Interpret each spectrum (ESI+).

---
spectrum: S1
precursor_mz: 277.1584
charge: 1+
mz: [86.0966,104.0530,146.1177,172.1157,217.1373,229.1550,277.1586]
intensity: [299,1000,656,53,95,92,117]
annotation: ["C5H12N+","C4H10NS+","C7H16NO2+","C9H18NS+","C10H21N2OS+","C11H21N2O3+","C12H25N2O3S+ (precursor)"]
Likely formula C12H24N2O3S ([M+H]+, ion C12H25N2O3S+). Confidence 0.99. tR 4.4 min.

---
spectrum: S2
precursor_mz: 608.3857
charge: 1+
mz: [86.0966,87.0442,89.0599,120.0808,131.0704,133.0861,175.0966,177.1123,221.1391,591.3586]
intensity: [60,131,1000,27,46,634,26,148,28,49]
annotation: [null,"C4H7O2+","C4H9O2+",null,"C6H11O3+",null,null,"C8H17O4+",null,"C26H55O14+"]
The ion is C26H58NO14+. Confidence 0.99. tR 4.4 min.

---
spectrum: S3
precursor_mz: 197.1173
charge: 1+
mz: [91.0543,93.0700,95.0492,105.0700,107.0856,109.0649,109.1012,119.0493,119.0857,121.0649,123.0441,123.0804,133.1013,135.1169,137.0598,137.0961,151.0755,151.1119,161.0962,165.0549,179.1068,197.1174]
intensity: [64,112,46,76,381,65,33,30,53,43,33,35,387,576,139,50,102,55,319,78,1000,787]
annotation: ["C7H7+","C7H9+","C6H7O+","C8H9+","C8H11+","C7H9O+","C8H13+","C8H7O+","C9H11+","C8H9O+","C7H7O2+",null,null,"C10H15+","C8H9O2+","C9H13O+","C9H11O2+","C10H15O+","C11H13O+",null,"C11H15O2+","C11H17O3+ (precursor)"]
Putatively Loliolide (C11H16O3, [M+H]+): CC1(C)CC(O)CC2(C)OC(=O)C=C12 Isomers are not excluded. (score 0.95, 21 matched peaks). tR 4.4 min.

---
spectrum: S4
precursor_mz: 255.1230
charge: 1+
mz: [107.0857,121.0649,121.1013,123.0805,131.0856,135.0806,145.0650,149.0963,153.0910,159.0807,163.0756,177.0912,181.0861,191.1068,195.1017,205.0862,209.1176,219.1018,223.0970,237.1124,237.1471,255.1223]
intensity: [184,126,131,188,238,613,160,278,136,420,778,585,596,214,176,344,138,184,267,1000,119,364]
annotation: ["C8H11+","C8H9O+",null,null,null,"C9H11O+","C10H9O+","C10H13O+","C9H13O2+","C11H11O+","C10H11O2+","C11H13O2+","C10H13O3+","C12H15O2+","C11H15O3+","C12H13O3+","C12H17O3+","C13H15O3+","C12H15O4+","C13H17O4+",null,"C13H19O5+ (precursor)"]
The ion is C13H19O5+. Confidence 1.00. tR 4.4 min.

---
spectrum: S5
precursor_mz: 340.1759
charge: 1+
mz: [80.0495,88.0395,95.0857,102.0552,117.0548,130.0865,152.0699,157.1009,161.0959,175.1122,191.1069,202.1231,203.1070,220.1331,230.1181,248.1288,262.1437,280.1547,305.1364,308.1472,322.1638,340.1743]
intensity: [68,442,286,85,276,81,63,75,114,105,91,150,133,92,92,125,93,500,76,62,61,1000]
annotation: ["C5H6N+","C3H6NO2+","C7H11+","C4H8NO2+","C5H9O3+","C6H12NO2+","C8H10NO2+","C12H13+","C11H13O+","C12H15O+","C12H15O2+","C13H16NO+","C13H15O2+","C13H18NO2+","C14H16NO2+","C14H18NO3+","C15H20NO3+","C15H22NO4+",null,null,null,"C17H26NO6+ (precursor)"]
The ion is C17H26NO6+. Confidence 0.99. tR 4.4 min.

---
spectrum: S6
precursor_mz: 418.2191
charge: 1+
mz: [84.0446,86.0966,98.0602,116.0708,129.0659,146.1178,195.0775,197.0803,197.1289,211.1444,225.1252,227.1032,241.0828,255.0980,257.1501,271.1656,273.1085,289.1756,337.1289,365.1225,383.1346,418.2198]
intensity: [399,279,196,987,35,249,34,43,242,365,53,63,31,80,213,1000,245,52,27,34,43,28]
annotation: ["C4H6NO+","C5H12N+","C5H8NO+","C5H10NO2+",null,"C7H16NO2+",null,"C10H13O4+","C10H17N2O2+","C11H19N2O2+",null,"C10H15N2O4+",null,"C11H15N2O5+","C12H21N2O4+","C13H23N2O4+","C11H17N2O6+","C13H25N2O5+",null,null,null,"C18H32N3O8+ (precursor)"]
Likely formula C18H31N3O8 ([M+H]+, ion C18H32N3O8+). Confidence 0.99. tR 4.4 min.

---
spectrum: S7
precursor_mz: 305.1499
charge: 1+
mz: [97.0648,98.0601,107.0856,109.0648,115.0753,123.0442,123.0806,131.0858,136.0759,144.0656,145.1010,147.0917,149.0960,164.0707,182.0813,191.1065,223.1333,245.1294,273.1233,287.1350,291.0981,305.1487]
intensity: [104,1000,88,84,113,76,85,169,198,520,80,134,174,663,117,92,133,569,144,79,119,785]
annotation: ["C6H9O+","C5H8NO+","C8H11+","C7H9O+","C6H11O2+","C7H7O2+",null,null,"C8H10NO+","C6H10NO3+","C11H13+","C9H11N2+","C10H13O+","C9H10NO2+","C9H12NO3+","C12H15O2+","C13H19O3+","C14H17N2O2+","C15H17N2O3+",null,null,"C16H21N2O4+ (precursor)"]
The ion is C16H21N2O4+. Confidence 0.99. tR 4.4 min.

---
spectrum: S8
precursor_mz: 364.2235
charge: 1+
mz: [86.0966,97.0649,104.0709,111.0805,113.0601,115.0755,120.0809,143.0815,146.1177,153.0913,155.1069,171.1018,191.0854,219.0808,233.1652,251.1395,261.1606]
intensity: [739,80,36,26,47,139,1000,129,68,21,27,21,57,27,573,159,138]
annotation: ["C5H12N+","C6H9O+",null,null,"C6H9O2+","C6H11O2+","C8H10N+","C6H11N2O2+","C7H16NO2+",null,null,null,"C15H11+",null,"C14H21N2O+","C13H19N2O3+","C15H21N2O2+"]
Likely formula C19H29N3O4 ([M+H]+, ion C19H30N3O4+). Confidence 0.94. tR 4.5 min.

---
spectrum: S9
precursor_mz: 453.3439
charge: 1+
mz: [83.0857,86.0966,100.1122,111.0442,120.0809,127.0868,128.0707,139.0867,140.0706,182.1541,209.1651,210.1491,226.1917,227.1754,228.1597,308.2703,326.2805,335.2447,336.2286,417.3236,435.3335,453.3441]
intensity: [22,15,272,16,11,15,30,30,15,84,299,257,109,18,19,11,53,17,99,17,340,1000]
annotation: ["C6H11+","C5H12N+","C6H14N+","C6H7O2+",null,"C6H11N2O+","C6H10NO2+","C7H11N2O+","C7H10NO2+","C11H20NO+","C12H21N2O+","C12H20NO2+","C12H24N3O+","C12H23N2O2+","C12H22NO3+",null,"C18H36N3O2+","C18H31N4O2+","C18H30N3O3+","C24H41N4O2+","C24H43N4O3+","C24H45N4O4+ (precursor)"]
The ion is C24H45N4O4+. Confidence 1.00. tR 4.5 min.

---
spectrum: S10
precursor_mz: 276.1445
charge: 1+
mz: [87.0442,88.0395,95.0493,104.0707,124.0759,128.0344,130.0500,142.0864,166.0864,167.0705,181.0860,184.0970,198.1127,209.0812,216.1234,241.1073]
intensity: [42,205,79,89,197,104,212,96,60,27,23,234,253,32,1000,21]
annotation: ["C4H7O2+","C3H6NO2+","C6H7O+","C4H10NO2+","C7H10NO+","C5H6NO3+","C5H8NO3+","C7H12NO2+","C9H12NO2+",null,null,"C9H14NO3+","C10H16NO3+",null,"C10H18NO4+",null]
The ion is C12H22NO6+. Confidence 1.00. tR 4.5 min.

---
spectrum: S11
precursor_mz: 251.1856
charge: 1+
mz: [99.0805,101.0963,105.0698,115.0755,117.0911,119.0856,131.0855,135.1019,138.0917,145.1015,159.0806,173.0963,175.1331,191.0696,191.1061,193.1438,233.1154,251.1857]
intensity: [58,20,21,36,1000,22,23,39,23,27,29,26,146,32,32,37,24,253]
annotation: ["C6H11O+",null,null,null,"C6H13O2+",null,null,null,null,null,null,null,"C9H19O3+",null,null,null,null,"C12H27O5+ (precursor)"]
Likely formula C12H26O5 ([M+H]+, ion C12H27O5+). Confidence 0.99. tR 4.5 min.

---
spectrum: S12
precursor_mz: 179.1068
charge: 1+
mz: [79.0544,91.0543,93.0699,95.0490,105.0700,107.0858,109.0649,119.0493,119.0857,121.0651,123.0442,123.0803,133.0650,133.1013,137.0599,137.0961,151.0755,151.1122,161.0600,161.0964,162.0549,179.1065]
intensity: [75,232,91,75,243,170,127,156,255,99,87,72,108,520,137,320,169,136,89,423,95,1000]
annotation: ["C6H7+","C7H7+","C7H9+","C6H7O+","C8H9+","C8H11+","C7H9O+","C8H7O+","C9H11+","C8H9O+","C7H7O2+",null,"C9H9O+",null,"C8H9O2+","C9H13O+","C9H11O2+","C10H15O+",null,"C11H13O+",null,"C11H15O2+ (precursor)"]
The ion is C11H15O2+. Confidence 1.00. tR 4.5 min.

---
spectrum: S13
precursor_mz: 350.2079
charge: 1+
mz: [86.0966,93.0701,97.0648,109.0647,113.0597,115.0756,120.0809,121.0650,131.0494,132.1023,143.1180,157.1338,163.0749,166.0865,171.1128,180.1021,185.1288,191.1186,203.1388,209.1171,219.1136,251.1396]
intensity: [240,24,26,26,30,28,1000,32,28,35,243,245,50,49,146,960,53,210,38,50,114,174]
annotation: ["C5H12N+",null,null,null,null,null,"C8H10N+",null,null,null,"C7H15N2O+","C8H17N2O+","C10H11O2+","C9H12NO2+","C8H15N2O2+","C10H14NO2+","C9H17N2O2+","C11H15N2O+",null,"C12H17O3+","C12H15N2O2+","C13H19N2O3+"]
Likely formula C18H27N3O4 ([M+H]+, ion C18H28N3O4+). Confidence 0.98. tR 4.5 min.

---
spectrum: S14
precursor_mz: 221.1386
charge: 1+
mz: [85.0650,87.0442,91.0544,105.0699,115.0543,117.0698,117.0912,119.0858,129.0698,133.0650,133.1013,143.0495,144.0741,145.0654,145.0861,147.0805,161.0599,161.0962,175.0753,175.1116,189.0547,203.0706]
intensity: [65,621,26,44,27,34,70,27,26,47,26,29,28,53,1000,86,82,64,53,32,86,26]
annotation: ["C5H9O+","C4H7O2+",null,"C8H9+",null,null,"C6H13O2+",null,null,"C9H9O+",null,null,null,null,"C7H13O3+",null,null,null,null,null,null,null]
Likely formula C10H20O5 ([M+H]+, ion C10H21O5+). Confidence 0.95. tR 4.5 min.

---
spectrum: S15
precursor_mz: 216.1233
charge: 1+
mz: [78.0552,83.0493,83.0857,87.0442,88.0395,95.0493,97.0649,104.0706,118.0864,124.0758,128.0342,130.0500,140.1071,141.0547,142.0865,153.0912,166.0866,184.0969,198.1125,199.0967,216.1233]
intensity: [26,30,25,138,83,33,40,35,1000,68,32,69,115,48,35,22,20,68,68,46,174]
annotation: [null,null,null,"C4H7O2+","C3H6NO2+",null,"C6H9O+",null,"C5H12NO2+","C7H10NO+",null,"C5H8NO3+","C8H14NO+","C7H9O3+",null,null,null,"C9H14NO3+","C10H16NO3+","C10H15O4+","C10H18NO4+ (precursor)"]
Likely formula C10H17NO4 ([M+H]+, ion C10H18NO4+). Confidence 0.95. tR 4.6 min.

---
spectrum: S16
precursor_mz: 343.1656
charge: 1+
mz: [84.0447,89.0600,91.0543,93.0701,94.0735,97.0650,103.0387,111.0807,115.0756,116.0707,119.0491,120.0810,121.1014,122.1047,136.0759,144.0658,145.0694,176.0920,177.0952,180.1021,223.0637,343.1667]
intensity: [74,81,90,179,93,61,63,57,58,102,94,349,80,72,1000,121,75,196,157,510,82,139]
annotation: ["C4H6NO+",null,"C7H7+","C7H9+",null,"C6H9O+","C4H7O3+","C7H11O+","C6H11O2+","C5H10NO2+","C8H7O+","C8H10N+",null,null,"C8H10NO+","C6H10NO3+",null,"C7H14NO4+",null,"C10H14NO2+",null,"C19H23N2O4+ (precursor)"]
Likely formula C19H22N2O4 ([M+H]+, ion C19H23N2O4+). Confidence 0.99. tR 4.6 min.
Chance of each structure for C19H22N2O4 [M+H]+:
- COC(=O)C(Cc1ccccc1)NC(=O)C(N)Cc1ccc(O)cc1 (in silico) (0.22)
- other (0.78)

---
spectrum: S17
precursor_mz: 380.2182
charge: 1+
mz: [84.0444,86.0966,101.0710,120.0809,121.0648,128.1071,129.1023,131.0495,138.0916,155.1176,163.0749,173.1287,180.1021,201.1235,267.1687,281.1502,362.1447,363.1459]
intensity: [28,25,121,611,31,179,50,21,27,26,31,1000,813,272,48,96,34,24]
annotation: [null,null,"C4H9N2O+","C8H10N+",null,"C7H14NO+","C6H13N2O+",null,null,null,null,"C8H17N2O2+","C10H14NO2+","C9H17N2O3+",null,"C14H21N2O4+",null,null]
Likely formula C19H29N3O5 ([M+H]+, ion C19H30N3O5+). Confidence 0.98. tR 4.6 min.

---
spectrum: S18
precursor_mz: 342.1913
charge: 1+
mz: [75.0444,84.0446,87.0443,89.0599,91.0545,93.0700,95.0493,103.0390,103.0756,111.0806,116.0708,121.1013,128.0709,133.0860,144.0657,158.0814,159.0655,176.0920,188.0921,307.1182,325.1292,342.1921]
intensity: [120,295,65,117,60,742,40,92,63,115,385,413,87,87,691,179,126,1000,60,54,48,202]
annotation: ["C3H7O2+","C4H6NO+","C4H7O2+","C4H9O2+","C7H7+","C7H9+","C6H7O+","C4H7O3+","C5H11O2+","C7H11O+","C5H10NO2+",null,"C6H10NO2+",null,"C6H10NO3+","C7H12NO3+","C7H11O4+","C7H14NO4+","C8H14NO4+",null,null,"C17H28NO6+ (precursor)"]
Likely formula C17H27NO6 ([M+H]+, ion C17H28NO6+). Confidence 0.81. tR 4.6 min.

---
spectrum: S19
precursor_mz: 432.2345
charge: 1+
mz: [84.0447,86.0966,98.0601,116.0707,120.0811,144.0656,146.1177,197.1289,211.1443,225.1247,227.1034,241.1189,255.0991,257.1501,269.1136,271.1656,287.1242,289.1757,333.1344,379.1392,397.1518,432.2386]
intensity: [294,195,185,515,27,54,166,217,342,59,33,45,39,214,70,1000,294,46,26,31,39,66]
annotation: ["C4H6NO+","C5H12N+","C5H8NO+","C5H10NO2+",null,"C6H10NO3+","C7H16NO2+","C10H17N2O2+","C11H19N2O2+",null,null,"C11H17N2O4+",null,"C12H21N2O4+","C12H17N2O5+","C13H23N2O4+","C12H19N2O6+","C13H25N2O5+",null,null,null,"C19H34N3O8+ (precursor)"]
Likely formula C19H33N3O8 ([M+H]+, ion C19H34N3O8+). Confidence 0.99. tR 4.6 min.

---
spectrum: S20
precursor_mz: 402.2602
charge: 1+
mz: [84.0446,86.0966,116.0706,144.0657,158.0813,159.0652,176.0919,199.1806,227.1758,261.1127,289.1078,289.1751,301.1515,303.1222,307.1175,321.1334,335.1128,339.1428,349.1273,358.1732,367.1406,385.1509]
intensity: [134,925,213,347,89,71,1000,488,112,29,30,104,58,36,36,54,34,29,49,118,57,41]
annotation: ["C4H6NO+","C5H12N+","C5H10NO2+","C6H10NO3+","C7H12NO3+","C7H11O4+","C7H14NO4+","C11H23N2O+","C12H23N2O2+",null,null,null,null,null,null,null,null,null,null,null,null,null]
Likely formula C19H35N3O6 ([M+H]+, ion C19H36N3O6+). Confidence 0.96. tR 4.6 min.

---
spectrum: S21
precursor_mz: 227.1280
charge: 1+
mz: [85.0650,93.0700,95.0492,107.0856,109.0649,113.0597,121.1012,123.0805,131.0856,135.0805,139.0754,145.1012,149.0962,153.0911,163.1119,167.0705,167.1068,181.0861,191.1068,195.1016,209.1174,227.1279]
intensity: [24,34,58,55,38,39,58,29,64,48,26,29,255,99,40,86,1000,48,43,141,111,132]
annotation: [null,null,"C6H7O+","C8H11+",null,null,null,null,null,"C9H11O+",null,null,"C10H13O+","C9H13O2+",null,"C9H11O3+","C10H15O2+","C10H13O3+","C12H15O2+","C11H15O3+","C12H17O3+","C12H19O4+ (precursor)"]
Likely formula C12H18O4 ([M+H]+, ion C12H19O4+). Confidence 0.94. tR 4.6 min.

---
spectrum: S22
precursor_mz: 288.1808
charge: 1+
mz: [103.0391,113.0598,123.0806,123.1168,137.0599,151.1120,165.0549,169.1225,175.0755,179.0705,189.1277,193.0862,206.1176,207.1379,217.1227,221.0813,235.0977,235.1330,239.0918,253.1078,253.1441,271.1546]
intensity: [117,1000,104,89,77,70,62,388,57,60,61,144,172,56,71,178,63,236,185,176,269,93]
annotation: ["C4H7O3+","C6H9O2+",null,"C9H15+","C8H9O2+","C10H15O+",null,"C10H17O2+","C11H11O2+",null,"C13H17O+","C11H13O3+","C12H16NO2+","C13H19O2+","C14H17O2+",null,null,"C14H19O3+",null,null,"C14H21O4+","C14H23O5+"]
Likely formula C14H22O5 ([M+NH4]+, ion C14H26NO5+). Confidence 0.94. tR 4.6 min.

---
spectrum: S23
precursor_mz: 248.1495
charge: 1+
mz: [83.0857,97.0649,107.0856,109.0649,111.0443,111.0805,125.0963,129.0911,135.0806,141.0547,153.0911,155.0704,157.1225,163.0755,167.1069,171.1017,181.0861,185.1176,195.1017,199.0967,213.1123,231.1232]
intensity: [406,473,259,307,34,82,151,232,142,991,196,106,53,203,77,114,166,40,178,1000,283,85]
annotation: ["C6H11+","C6H9O+","C8H11+","C7H9O+",null,"C7H11O+","C8H13O+","C7H13O2+","C9H11O+",null,"C9H13O2+","C8H11O3+","C9H17O2+","C10H11O2+","C10H15O2+","C9H15O3+","C10H13O3+",null,"C11H15O3+","C10H15O4+","C11H17O4+","C11H19O5+"]
Likely formula C11H18O5 ([M+NH4]+, ion C11H22NO5+). Confidence 0.97. tR 4.6 min.

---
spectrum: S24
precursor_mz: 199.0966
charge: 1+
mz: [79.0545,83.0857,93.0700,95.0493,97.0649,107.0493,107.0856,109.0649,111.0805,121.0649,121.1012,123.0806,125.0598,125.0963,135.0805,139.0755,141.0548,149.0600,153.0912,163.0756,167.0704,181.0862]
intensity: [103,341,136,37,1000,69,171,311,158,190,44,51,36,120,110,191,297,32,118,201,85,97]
annotation: ["C6H7+","C6H11+","C7H9+",null,"C6H9O+","C7H7O+","C8H11+","C7H9O+","C7H11O+","C8H9O+",null,null,null,"C8H13O+","C9H11O+","C8H11O2+","C7H9O3+",null,"C9H13O2+","C10H11O2+","C9H11O3+","C10H13O3+"]
The ion is C10H15O4+. Confidence 1.00. Possibly an in-source product of S23. tR 4.7 min.

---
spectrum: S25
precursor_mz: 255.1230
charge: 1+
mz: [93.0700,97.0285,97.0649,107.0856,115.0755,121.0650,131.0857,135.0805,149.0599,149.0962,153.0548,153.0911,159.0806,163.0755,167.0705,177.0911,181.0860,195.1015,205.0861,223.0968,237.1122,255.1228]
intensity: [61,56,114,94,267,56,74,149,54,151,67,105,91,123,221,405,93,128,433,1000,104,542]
annotation: ["C7H9+","C5H5O2+","C6H9O+","C8H11+","C6H11O2+","C8H9O+",null,"C9H11O+","C9H9O2+","C10H13O+","C8H9O3+","C9H13O2+","C11H11O+","C10H11O2+","C9H11O3+","C11H13O2+","C10H13O3+","C11H15O3+","C12H13O3+","C12H15O4+","C13H17O4+","C13H19O5+ (precursor)"]
The ion is C13H19O5+. Confidence 1.00. tR 4.7 min.

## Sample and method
Sample origin: Pseudo-nitzschia cuspidata
Acquired on: Q Exactive
This injection: treatment: jasmonic acid; method: Q Exactive
Data set: 220420 PcuspJA EnvMetabOrbi
